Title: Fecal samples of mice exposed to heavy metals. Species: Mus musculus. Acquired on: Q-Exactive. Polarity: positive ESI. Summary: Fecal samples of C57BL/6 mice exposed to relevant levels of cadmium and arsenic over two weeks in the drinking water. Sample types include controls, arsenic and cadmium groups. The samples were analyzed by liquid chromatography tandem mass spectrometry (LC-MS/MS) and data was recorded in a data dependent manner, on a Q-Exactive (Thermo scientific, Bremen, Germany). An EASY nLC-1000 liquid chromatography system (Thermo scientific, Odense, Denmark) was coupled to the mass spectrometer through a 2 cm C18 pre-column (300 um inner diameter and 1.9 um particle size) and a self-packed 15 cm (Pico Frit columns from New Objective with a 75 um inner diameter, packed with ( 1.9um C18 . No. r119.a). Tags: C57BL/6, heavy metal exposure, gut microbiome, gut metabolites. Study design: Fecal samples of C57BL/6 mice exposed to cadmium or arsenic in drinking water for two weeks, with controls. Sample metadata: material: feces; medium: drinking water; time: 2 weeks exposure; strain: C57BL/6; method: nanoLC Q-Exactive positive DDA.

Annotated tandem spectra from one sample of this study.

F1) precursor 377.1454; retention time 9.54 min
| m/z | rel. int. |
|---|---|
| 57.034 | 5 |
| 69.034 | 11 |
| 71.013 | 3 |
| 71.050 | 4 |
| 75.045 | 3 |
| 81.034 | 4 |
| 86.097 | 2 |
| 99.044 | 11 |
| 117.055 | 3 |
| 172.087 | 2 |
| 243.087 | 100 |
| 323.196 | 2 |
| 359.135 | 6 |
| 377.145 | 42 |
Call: Riboflavin, C17H20N4O6, [M+H]+, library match (level 2). SMILES Cc1cc2nc3c(=O)[nH]c(=O)nc-3n(CC(O)C(O)C(O)CO)c2cc1C. Compound class: Organoheterocyclic compounds > Pteridines and derivatives.
Peak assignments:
  m/z 57.034 C3H5O+
  m/z 69.034 C4H5O+
  m/z 71.013 C3H3O2+
  m/z 71.050 C4H7O+
  m/z 75.045 C3H7O2+
  m/z 81.034 C5H5O+
  m/z 99.044 C5H7O2+
  m/z 117.055 C5H9O3+
  m/z 172.087 C10H10N3+
  m/z 243.087 C11H15O6+
  m/z 359.135 C17H19N4O5+
  m/z 377.145 C17H21N4O6+ precursor

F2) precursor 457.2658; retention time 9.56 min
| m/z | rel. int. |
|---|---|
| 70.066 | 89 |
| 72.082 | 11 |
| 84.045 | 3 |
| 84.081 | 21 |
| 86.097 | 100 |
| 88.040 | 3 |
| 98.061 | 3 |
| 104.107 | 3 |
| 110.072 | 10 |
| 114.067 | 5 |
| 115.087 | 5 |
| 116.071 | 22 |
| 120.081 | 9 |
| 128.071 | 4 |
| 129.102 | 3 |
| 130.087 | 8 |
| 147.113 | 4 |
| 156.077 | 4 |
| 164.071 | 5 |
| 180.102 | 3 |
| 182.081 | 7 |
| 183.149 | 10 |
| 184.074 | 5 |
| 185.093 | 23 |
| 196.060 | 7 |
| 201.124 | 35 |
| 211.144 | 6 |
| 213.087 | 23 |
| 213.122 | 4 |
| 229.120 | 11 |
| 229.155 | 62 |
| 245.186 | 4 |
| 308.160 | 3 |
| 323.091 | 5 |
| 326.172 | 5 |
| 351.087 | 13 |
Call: Likely formula C21H36N4O7 ([M+H]+, ion C21H37N4O7+).
Peak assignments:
  m/z 70.066 C4H8N+
  m/z 72.082 C4H10N+
  m/z 84.081 C5H10N+
  m/z 86.097 C5H12N+
  m/z 110.072 C5H8N3+
  m/z 114.067 C4H8N3O+
  m/z 115.087 C5H11N2O+
  m/z 116.071 C5H10NO2+
  m/z 120.081 C8H10N+
  m/z 130.087 C6H12NO2+
  m/z 156.077 C6H10N3O2+
  m/z 164.071 C9H10NO2+
  m/z 182.081 C9H12NO3+
  m/z 183.149 C10H19N2O+
  m/z 185.093 C8H13N2O3+
  m/z 196.060 C9H10NO4+
  m/z 201.124 C9H17N2O3+
  m/z 211.144 C11H19N2O2+
  m/z 213.087 C9H13N2O4+
  m/z 229.120 C10H17N2O4+
  m/z 229.155 C11H21N2O3+
  m/z 326.172 C15H24N3O5+

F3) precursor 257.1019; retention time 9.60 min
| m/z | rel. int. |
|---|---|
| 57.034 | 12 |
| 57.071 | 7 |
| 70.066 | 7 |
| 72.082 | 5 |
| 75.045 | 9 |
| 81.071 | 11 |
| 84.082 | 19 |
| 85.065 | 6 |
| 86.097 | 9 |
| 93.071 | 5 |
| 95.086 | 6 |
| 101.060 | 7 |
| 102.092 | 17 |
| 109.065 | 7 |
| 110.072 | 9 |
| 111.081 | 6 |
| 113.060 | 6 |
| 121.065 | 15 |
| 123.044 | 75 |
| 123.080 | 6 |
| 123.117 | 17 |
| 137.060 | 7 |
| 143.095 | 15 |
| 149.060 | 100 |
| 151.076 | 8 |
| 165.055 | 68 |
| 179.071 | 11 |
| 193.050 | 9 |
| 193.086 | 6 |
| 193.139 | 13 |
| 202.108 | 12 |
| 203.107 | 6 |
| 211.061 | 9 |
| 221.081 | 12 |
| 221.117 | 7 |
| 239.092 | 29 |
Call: Level 4: C12H16O6 | [M+H]+.
Peak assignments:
  m/z 57.034 C3H5O+
  m/z 57.071 C4H9+
  m/z 75.045 C3H7O2+
  m/z 81.071 C6H9+
  m/z 85.065 C5H9O+
  m/z 93.071 C7H9+
  m/z 95.086 C7H11+
  m/z 101.060 C5H9O2+
  m/z 109.065 C7H9O+
  m/z 111.081 C7H11O+
  m/z 113.060 C6H9O2+
  m/z 121.065 C8H9O+
  m/z 123.044 C7H7O2+
  m/z 123.080 C8H11O+
  m/z 123.117 C9H15+
  m/z 137.060 C8H9O2+
  m/z 149.060 C9H9O2+
  m/z 151.076 C9H11O2+
  m/z 165.055 C9H9O3+
  m/z 179.071 C10H11O3+
  m/z 193.050 C10H9O4+
  m/z 193.086 C11H13O3+
  m/z 211.061 C10H11O5+
  m/z 221.081 C12H13O4+
  m/z 239.092 C12H15O5+

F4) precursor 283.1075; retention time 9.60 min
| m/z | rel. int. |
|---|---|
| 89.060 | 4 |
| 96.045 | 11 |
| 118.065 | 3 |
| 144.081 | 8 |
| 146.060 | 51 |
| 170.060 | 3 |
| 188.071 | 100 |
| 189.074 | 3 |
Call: The ion is C16H15N2O3+.
Structure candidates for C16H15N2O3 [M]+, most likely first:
  O=C(O)C(Cc1c[nH]c2ccccc12)[n+]1cccc(O)c1 (in silico) 0.23
  not listed 0.77
Peak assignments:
  m/z 96.045 C5H6NO+
  m/z 144.081 C10H10N+
  m/z 146.060 C9H8NO+
  m/z 188.071 C11H10NO2+

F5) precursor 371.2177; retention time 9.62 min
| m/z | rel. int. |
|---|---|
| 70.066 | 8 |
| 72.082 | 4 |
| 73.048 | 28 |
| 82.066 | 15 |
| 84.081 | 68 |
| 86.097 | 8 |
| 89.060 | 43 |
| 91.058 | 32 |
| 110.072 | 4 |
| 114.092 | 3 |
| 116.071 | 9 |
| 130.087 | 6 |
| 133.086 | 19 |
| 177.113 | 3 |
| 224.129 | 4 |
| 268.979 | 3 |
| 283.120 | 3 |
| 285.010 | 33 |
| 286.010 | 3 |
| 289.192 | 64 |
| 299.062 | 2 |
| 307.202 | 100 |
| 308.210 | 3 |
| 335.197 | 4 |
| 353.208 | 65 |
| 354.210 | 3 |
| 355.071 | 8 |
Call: Best ion formula, uncertain: C18H31N2O6+.
Peak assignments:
  m/z 70.066 C4H8N+
  m/z 72.082 C4H10N+
  m/z 82.066 C5H8N+
  m/z 84.081 C5H10N+
  m/z 86.097 C5H12N+
  m/z 89.060 C4H9O2+
  m/z 116.071 C5H10NO2+
  m/z 130.087 C6H12NO2+
  m/z 133.086 C6H13O3+
  m/z 224.129 C12H18NO3+
  m/z 289.192 C17H25N2O2+
  m/z 307.202 C17H27N2O3+
  m/z 353.208 C18H29N2O5+

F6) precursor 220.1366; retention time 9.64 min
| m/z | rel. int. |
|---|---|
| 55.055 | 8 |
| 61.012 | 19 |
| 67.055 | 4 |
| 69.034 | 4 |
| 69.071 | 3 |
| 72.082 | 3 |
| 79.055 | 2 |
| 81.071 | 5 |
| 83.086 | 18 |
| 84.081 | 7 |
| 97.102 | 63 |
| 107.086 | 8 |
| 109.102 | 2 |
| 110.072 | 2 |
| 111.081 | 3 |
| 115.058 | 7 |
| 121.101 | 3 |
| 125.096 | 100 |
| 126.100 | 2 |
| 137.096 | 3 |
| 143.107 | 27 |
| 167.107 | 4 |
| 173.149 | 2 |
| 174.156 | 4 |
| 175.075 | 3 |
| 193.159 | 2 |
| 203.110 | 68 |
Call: The ion is C10H22NO2S+.
Peak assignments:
  m/z 55.055 C4H7+
  m/z 61.012 C2H5S+
  m/z 81.071 C6H9+
  m/z 83.086 C6H11+
  m/z 84.081 C5H10N+
  m/z 97.102 C7H13+
  m/z 107.086 C8H11+
  m/z 115.058 C6H11S+
  m/z 125.096 C8H13O+
  m/z 143.107 C8H15O2+
  m/z 203.110 C10H19O2S+

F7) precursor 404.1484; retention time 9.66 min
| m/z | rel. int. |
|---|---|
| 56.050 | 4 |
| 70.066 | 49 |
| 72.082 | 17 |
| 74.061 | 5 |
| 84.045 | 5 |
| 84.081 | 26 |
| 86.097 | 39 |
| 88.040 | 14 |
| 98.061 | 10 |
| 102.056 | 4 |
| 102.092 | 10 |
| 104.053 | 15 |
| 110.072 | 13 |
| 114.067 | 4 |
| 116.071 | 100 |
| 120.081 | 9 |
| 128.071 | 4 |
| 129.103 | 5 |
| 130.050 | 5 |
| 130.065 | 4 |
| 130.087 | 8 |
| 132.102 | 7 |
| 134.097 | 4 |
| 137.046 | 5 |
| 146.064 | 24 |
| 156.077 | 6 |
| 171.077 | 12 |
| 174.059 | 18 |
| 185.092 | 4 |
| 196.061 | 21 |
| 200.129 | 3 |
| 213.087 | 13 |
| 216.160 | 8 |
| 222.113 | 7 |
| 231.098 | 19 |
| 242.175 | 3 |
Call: Likely formula C16H25N3O7S ([M+H]+, ion C16H26N3O7S+). Class: Carboxylic acids and derivatives.
Structure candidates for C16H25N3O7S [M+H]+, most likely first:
  CSCCC(NC(C)=O)C(=O)NC(CC(=O)O)C(=O)N1CCCC1C(=O)O (in silico) 0.22
  not listed 0.78
Peak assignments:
  m/z 56.050 C3H6N+
  m/z 70.066 C4H8N+
  m/z 72.082 C4H10N+
  m/z 74.061 C3H8NO+
  m/z 84.045 C4H6NO+
  m/z 84.081 C5H10N+
  m/z 86.097 C5H12N+
  m/z 88.040 C3H6NO2+
  m/z 98.061 C5H8NO+
  m/z 102.092 C5H12NO+
  m/z 104.053 C4H10NS+
  m/z 110.072 C5H8N3+
  m/z 116.071 C5H10NO2+
  m/z 120.081 C8H10N+
  m/z 128.071 C6H10NO2+
  m/z 129.103 C6H13N2O+
  m/z 130.050 C5H8NO3+
  m/z 130.087 C6H12NO2+
  m/z 132.102 C6H14NO2+
  m/z 134.097 C9H12N+
  m/z 137.046 C4H9O5+
  m/z 146.064 C6H12NOS+
  m/z 156.077 C6H10N3O2+
  m/z 171.077 C7H11N2O3+
  m/z 174.059 C7H12NO2S+
  m/z 185.092 C8H13N2O3+
  m/z 196.061 C9H10NO4+
  m/z 213.087 C9H13N2O4+
  m/z 216.160 C11H22NO3+
  m/z 222.113 C12H16NO3+
  m/z 231.098 C9H15N2O5+

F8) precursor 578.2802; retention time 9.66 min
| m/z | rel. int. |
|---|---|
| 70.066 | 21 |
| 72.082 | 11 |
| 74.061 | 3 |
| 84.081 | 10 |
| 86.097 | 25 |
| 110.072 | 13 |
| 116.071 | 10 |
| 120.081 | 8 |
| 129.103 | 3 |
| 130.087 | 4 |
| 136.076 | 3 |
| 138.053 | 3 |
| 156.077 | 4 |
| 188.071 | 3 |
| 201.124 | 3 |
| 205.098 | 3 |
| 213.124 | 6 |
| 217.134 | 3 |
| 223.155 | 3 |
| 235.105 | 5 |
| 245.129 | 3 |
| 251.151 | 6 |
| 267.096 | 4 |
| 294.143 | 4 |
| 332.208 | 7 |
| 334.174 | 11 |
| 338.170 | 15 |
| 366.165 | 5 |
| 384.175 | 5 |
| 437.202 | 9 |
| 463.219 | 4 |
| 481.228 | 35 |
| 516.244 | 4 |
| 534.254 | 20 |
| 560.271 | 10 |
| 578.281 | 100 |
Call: Likely formula C25H41N5O9 ([M+Na]+, ion C25H41N5NaO9+). Class: Polypeptides.
Peak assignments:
  m/z 70.066 C4H8N+
  m/z 72.082 C4H10N+
  m/z 74.061 C3H8NO+
  m/z 84.081 C5H10N+
  m/z 86.097 C5H12N+
  m/z 110.072 C5H8N3+
  m/z 116.071 C5H10NO2+
  m/z 120.081 C8H10N+
  m/z 129.103 C6H13N2O+
  m/z 130.087 C6H12NO2+
  m/z 136.076 C8H10NO+
  m/z 138.053 C5H9NNaO2+
  m/z 156.077 C6H10N3O2+
  m/z 188.071 C11H10NO2+
  m/z 201.124 C9H17N2O3+
  m/z 213.124 C10H17N2O3+
  m/z 217.134 C13H17N2O+
  m/z 245.129 C14H17N2O2+
  m/z 437.202 C18H30N4NaO7+
  m/z 481.228 C20H34N4NaO8+
  m/z 516.244 C23H35N5NaO7+
  m/z 534.254 C23H37N5NaO8+
  m/z 560.271 C25H39N5NaO8+
  m/z 578.281 C25H41N5NaO9+ precursor

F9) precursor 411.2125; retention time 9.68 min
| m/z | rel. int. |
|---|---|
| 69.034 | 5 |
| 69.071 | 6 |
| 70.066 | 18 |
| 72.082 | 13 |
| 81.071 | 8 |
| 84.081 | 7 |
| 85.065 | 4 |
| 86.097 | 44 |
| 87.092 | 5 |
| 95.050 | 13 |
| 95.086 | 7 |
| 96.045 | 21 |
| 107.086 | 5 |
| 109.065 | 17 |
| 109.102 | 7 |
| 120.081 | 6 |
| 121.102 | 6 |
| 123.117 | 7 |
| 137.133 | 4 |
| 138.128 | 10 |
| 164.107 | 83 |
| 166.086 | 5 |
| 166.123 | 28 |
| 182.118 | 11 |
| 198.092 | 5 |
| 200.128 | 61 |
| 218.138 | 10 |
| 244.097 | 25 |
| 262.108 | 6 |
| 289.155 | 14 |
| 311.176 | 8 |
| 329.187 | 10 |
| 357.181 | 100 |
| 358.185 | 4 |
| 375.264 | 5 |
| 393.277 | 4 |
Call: Likely formula C20H30N2O7 ([M+H]+, ion C20H31N2O7+). Class: Carboxylic acids and derivatives.
Peak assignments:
  m/z 69.034 C4H5O+
  m/z 69.071 C5H9+
  m/z 70.066 C4H8N+
  m/z 72.082 C4H10N+
  m/z 81.071 C6H9+
  m/z 84.081 C5H10N+
  m/z 85.065 C5H9O+
  m/z 86.097 C5H12N+
  m/z 87.092 C4H11N2+
  m/z 95.050 C6H7O+
  m/z 95.086 C7H11+
  m/z 96.045 C5H6NO+
  m/z 107.086 C8H11+
  m/z 109.065 C7H9O+
  m/z 109.102 C8H13+
  m/z 120.081 C8H10N+
  m/z 121.102 C9H13+
  m/z 123.117 C9H15+
  m/z 137.133 C10H17+
  m/z 138.128 C9H16N+
  m/z 164.107 C10H14NO+
  m/z 166.086 C9H12NO2+
  m/z 166.123 C10H16NO+
  m/z 182.118 C10H16NO2+
  m/z 198.092 C13H12NO+
  m/z 200.128 C10H18NO3+
  m/z 218.138 C10H20NO4+
  m/z 262.108 C14H16NO4+
  m/z 289.155 C16H21N2O3+
  m/z 311.176 C19H23N2O2+
  m/z 329.187 C19H25N2O3+
  m/z 357.181 C20H25N2O4+

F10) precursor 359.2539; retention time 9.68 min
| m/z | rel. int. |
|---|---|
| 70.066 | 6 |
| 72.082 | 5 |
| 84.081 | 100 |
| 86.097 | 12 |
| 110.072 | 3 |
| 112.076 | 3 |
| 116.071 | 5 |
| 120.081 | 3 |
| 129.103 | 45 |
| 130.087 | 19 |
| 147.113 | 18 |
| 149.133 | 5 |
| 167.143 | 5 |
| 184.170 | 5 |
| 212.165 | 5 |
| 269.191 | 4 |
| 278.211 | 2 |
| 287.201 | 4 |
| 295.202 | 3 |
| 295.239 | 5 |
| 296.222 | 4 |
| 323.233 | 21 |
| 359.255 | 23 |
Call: Likely formula C18H34N2O5 ([M+H]+, ion C18H35N2O5+).
Structure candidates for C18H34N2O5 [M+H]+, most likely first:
  NCCCCC(NC(=O)CCCCCCCCCCC(=O)O)C(=O)O (in silico) 0.13
  not listed 0.87
Peak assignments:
  m/z 70.066 C4H8N+
  m/z 72.082 C4H10N+
  m/z 84.081 C5H10N+
  m/z 86.097 C5H12N+
  m/z 116.071 C5H10NO2+
  m/z 129.103 C6H13N2O+
  m/z 130.087 C6H12NO2+
  m/z 147.113 C6H15N2O2+
  m/z 149.133 C11H17+
  m/z 167.143 C11H19O+
  m/z 184.170 C11H22NO+
  m/z 212.165 C12H22NO2+
  m/z 295.239 C17H31N2O2+
  m/z 296.222 C17H30NO3+
  m/z 323.233 C18H31N2O3+
  m/z 359.255 C18H35N2O5+ precursor

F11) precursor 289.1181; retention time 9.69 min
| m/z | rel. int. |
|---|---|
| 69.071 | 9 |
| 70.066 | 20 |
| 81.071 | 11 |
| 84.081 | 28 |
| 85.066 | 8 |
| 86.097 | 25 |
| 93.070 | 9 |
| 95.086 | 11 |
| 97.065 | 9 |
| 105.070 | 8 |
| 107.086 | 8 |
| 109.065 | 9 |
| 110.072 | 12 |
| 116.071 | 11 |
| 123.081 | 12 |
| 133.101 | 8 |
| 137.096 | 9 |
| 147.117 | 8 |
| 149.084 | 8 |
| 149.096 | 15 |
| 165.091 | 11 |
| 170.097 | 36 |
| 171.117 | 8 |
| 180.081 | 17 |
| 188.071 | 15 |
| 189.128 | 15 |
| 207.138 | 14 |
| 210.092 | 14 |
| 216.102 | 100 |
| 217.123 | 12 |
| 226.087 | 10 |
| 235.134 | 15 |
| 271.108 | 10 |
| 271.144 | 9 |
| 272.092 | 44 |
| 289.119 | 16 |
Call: Likely formula C15H16N2O4 ([M+H]+, ion C15H17N2O4+).
Structure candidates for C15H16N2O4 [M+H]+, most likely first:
  O=C(O)CCC1NC(C(=O)O)Cc2c1[nH]c1ccccc21 0.38
  not listed 0.62
Peak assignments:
  m/z 69.071 C5H9+
  m/z 70.066 C4H8N+
  m/z 81.071 C6H9+
  m/z 84.081 C5H10N+
  m/z 85.066 C5H9O+
  m/z 86.097 C5H12N+
  m/z 93.070 C7H9+
  m/z 95.086 C7H11+
  m/z 97.065 C6H9O+
  m/z 105.070 C8H9+
  m/z 107.086 C8H11+
  m/z 109.065 C7H9O+
  m/z 116.071 C5H10NO2+
  m/z 123.081 C8H11O+
  m/z 133.101 C10H13+
  m/z 137.096 C9H13O+
  m/z 147.117 C11H15+
  m/z 149.096 C10H13O+
  m/z 165.091 C10H13O2+
  m/z 170.097 C12H12N+
  m/z 171.117 C13H15+
  m/z 180.081 C13H10N+
  m/z 188.071 C11H10NO2+
  m/z 189.128 C13H17O+
  m/z 210.092 C14H12NO+
  m/z 216.102 C13H14NO2+
  m/z 217.123 C14H17O2+
  m/z 226.087 C14H12NO2+
  m/z 271.108 C15H15N2O3+
  m/z 272.092 C15H14NO4+
  m/z 289.119 C15H17N2O4+ precursor

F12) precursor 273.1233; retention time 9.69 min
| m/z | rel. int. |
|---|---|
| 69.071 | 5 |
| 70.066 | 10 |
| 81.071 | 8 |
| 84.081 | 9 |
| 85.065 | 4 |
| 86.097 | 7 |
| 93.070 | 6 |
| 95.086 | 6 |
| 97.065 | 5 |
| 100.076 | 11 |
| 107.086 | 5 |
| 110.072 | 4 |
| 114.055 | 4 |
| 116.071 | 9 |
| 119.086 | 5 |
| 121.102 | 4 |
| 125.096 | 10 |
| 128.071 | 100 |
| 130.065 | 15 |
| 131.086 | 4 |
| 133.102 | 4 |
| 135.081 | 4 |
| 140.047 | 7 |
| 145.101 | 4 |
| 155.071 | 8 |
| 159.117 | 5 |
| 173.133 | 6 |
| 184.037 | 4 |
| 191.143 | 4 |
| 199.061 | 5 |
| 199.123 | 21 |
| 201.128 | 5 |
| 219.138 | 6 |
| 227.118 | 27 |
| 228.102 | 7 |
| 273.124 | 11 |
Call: Likely formula C15H16N2O3 ([M+H]+, ion C15H17N2O3+).
Peak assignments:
  m/z 69.071 C5H9+
  m/z 70.066 C4H8N+
  m/z 81.071 C6H9+
  m/z 84.081 C5H10N+
  m/z 86.097 C5H12N+
  m/z 93.070 C7H9+
  m/z 95.086 C7H11+
  m/z 97.065 C6H9O+
  m/z 100.076 C5H10NO+
  m/z 107.086 C8H11+
  m/z 114.055 C5H8NO2+
  m/z 116.071 C5H10NO2+
  m/z 119.086 C9H11+
  m/z 121.102 C9H13+
  m/z 125.096 C8H13O+
  m/z 128.071 C6H10NO2+
  m/z 130.065 C9H8N+
  m/z 135.081 C9H11O+
  m/z 145.101 C11H13+
  m/z 155.071 C8H11O3+
  m/z 159.117 C12H15+
  m/z 173.133 C13H17+
  m/z 199.123 C13H15N2+
  m/z 227.118 C14H15N2O+
  m/z 228.102 C14H14NO2+
  m/z 273.124 C15H17N2O3+ precursor

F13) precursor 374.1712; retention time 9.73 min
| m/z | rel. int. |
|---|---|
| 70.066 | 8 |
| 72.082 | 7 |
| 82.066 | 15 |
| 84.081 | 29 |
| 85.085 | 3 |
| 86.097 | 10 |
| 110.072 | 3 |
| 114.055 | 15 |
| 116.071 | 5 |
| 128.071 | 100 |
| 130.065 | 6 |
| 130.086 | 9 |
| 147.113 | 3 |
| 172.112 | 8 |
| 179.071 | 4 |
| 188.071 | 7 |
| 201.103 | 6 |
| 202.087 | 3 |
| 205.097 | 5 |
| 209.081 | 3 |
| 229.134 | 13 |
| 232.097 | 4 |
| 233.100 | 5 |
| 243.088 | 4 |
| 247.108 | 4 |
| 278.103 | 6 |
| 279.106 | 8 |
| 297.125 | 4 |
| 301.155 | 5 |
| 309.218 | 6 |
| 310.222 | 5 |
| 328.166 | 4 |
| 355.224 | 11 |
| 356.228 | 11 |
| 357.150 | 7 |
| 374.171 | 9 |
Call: Likely formula C19H23N3O5 ([M+H]+, ion C19H24N3O5+). Class: Carboxylic acids and derivatives.
Peak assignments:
  m/z 70.066 C4H8N+
  m/z 72.082 C4H10N+
  m/z 82.066 C5H8N+
  m/z 84.081 C5H10N+
  m/z 86.097 C5H12N+
  m/z 114.055 C5H8NO2+
  m/z 116.071 C5H10NO2+
  m/z 128.071 C6H10NO2+
  m/z 130.065 C9H8N+
  m/z 130.086 C6H12NO2+
  m/z 172.112 C12H14N+
  m/z 188.071 C11H10NO2+
  m/z 201.103 C12H13N2O+
  m/z 205.097 C11H13N2O2+
  m/z 229.134 C14H17N2O+
  m/z 278.103 C14H16NO5+
  m/z 297.125 C17H17N2O3+
  m/z 301.155 C17H21N2O3+
  m/z 374.171 C19H24N3O5+ precursor

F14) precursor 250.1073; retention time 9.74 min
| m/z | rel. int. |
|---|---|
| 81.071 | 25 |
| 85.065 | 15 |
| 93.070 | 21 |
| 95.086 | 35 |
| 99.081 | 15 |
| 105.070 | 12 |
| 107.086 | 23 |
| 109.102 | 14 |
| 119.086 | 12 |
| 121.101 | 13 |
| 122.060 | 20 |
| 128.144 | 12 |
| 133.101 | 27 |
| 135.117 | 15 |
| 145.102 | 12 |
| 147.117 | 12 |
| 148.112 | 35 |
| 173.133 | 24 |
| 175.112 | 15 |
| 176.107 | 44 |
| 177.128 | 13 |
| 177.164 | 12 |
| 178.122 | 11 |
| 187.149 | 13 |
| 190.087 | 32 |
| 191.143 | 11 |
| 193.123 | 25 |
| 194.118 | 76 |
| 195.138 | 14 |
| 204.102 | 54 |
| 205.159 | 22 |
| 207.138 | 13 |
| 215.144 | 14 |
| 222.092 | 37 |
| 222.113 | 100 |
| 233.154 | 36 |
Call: The ion is C13H16NO4+.
Peak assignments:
  m/z 81.071 C6H9+
  m/z 85.065 C5H9O+
  m/z 93.070 C7H9+
  m/z 95.086 C7H11+
  m/z 99.081 C6H11O+
  m/z 105.070 C8H9+
  m/z 107.086 C8H11+
  m/z 109.102 C8H13+
  m/z 119.086 C9H11+
  m/z 121.101 C9H13+
  m/z 122.060 C7H8NO+
  m/z 133.101 C10H13+
  m/z 135.117 C10H15+
  m/z 145.102 C11H13+
  m/z 147.117 C11H15+
  m/z 148.112 C10H14N+
  m/z 175.112 C12H15O+
  m/z 176.107 C11H14NO+
  m/z 178.122 C11H16NO+
  m/z 190.087 C11H12NO2+
  m/z 194.118 C11H16NO2+
  m/z 204.102 C12H14NO2+
  m/z 222.113 C12H16NO3+

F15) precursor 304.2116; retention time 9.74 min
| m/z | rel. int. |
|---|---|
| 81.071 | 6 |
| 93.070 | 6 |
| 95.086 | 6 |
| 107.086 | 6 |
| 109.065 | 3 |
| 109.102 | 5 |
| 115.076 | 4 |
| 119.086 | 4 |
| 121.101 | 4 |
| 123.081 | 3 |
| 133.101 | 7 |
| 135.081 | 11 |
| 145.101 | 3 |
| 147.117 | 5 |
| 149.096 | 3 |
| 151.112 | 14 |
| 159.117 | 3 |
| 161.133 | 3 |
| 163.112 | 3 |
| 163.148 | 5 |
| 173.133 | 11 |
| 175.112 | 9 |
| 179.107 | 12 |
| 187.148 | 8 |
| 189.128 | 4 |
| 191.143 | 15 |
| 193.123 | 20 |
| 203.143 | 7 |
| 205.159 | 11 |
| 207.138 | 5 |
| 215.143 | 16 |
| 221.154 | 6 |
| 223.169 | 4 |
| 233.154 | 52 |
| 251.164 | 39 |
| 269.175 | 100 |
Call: Likely formula C15H26O5 ([M+NH4]+, ion C15H30NO5+).
Peak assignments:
  m/z 81.071 C6H9+
  m/z 93.070 C7H9+
  m/z 95.086 C7H11+
  m/z 107.086 C8H11+
  m/z 109.102 C8H13+
  m/z 133.101 C10H13+
  m/z 135.081 C9H11O+
  m/z 147.117 C11H15+
  m/z 151.112 C10H15O+
  m/z 163.148 C12H19+
  m/z 173.133 C13H17+
  m/z 175.112 C12H15O+
  m/z 187.148 C14H19+
  m/z 191.143 C13H19O+
  m/z 193.123 C12H17O2+
  m/z 203.143 C14H19O+
  m/z 205.159 C14H21O+
  m/z 207.138 C13H19O2+
  m/z 215.143 C15H19O+
  m/z 221.154 C14H21O2+
  m/z 223.169 C14H23O2+
  m/z 233.154 C15H21O2+
  m/z 251.164 C15H23O3+
  m/z 269.175 C15H25O4+

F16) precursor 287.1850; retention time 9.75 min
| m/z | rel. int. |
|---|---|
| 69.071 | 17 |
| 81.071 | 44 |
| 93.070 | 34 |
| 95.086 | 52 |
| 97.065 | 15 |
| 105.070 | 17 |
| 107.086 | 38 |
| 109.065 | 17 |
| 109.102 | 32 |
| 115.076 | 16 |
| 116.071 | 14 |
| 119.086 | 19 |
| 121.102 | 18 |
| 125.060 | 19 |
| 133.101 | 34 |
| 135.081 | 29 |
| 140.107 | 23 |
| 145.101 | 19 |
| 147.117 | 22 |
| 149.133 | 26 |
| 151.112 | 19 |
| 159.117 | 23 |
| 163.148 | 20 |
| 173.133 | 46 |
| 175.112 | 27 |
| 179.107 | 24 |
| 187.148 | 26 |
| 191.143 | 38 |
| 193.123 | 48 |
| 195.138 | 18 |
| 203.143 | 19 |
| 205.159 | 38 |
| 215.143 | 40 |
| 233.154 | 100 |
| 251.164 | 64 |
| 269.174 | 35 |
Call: Ion C15H27O5+; neutral C15H26O5, RDBE 3; structure open.
Peak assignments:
  m/z 69.071 C5H9+
  m/z 81.071 C6H9+
  m/z 93.070 C7H9+
  m/z 95.086 C7H11+
  m/z 97.065 C6H9O+
  m/z 105.070 C8H9+
  m/z 107.086 C8H11+
  m/z 109.065 C7H9O+
  m/z 109.102 C8H13+
  m/z 115.076 C6H11O2+
  m/z 119.086 C9H11+
  m/z 121.102 C9H13+
  m/z 125.060 C7H9O2+
  m/z 133.101 C10H13+
  m/z 135.081 C9H11O+
  m/z 145.101 C11H13+
  m/z 147.117 C11H15+
  m/z 149.133 C11H17+
  m/z 151.112 C10H15O+
  m/z 159.117 C12H15+
  m/z 163.148 C12H19+
  m/z 173.133 C13H17+
  m/z 175.112 C12H15O+
  m/z 187.148 C14H19+
  m/z 191.143 C13H19O+
  m/z 193.123 C12H17O2+
  m/z 195.138 C12H19O2+
  m/z 203.143 C14H19O+
  m/z 205.159 C14H21O+
  m/z 215.143 C15H19O+
  m/z 233.154 C15H21O2+
  m/z 251.164 C15H23O3+

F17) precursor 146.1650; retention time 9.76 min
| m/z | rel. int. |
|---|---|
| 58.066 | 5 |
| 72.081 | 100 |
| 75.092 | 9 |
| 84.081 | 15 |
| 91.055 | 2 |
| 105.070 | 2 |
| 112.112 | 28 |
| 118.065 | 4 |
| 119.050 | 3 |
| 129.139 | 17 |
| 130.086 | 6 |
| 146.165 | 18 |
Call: Level 2: spermidine | C7H19N3 | [M+H]+ | C(CN)CNCCCCN.
Peak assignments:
  m/z 58.066 C3H8N+
  m/z 72.081 C4H10N+
  m/z 75.092 C3H11N2+
  m/z 129.139 C7H17N2+
  m/z 146.165 C7H20N3+ precursor

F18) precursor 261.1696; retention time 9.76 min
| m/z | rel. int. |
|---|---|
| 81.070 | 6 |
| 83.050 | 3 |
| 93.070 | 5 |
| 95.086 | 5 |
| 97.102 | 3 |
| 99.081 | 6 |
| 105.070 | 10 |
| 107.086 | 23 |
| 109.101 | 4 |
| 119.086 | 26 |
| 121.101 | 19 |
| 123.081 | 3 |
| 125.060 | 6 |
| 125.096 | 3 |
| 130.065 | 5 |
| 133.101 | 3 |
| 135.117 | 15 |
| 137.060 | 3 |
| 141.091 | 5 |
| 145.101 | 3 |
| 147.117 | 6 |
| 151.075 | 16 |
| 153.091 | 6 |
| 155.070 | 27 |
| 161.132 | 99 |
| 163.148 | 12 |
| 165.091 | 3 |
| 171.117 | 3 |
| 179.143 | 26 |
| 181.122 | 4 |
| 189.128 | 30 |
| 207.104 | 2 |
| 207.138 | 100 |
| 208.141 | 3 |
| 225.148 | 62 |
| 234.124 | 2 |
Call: Likely formula C13H24O5 ([M+H]+, ion C13H25O5+).
Peak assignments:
  m/z 81.070 C6H9+
  m/z 93.070 C7H9+
  m/z 95.086 C7H11+
  m/z 99.081 C6H11O+
  m/z 105.070 C8H9+
  m/z 107.086 C8H11+
  m/z 119.086 C9H11+
  m/z 121.101 C9H13+
  m/z 125.060 C7H9O2+
  m/z 135.117 C10H15+
  m/z 141.091 C8H13O2+
  m/z 147.117 C11H15+
  m/z 161.132 C12H17+
  m/z 163.148 C12H19+
  m/z 179.143 C12H19O+
  m/z 189.128 C13H17O+
  m/z 207.138 C13H19O2+
  m/z 225.148 C13H21O3+
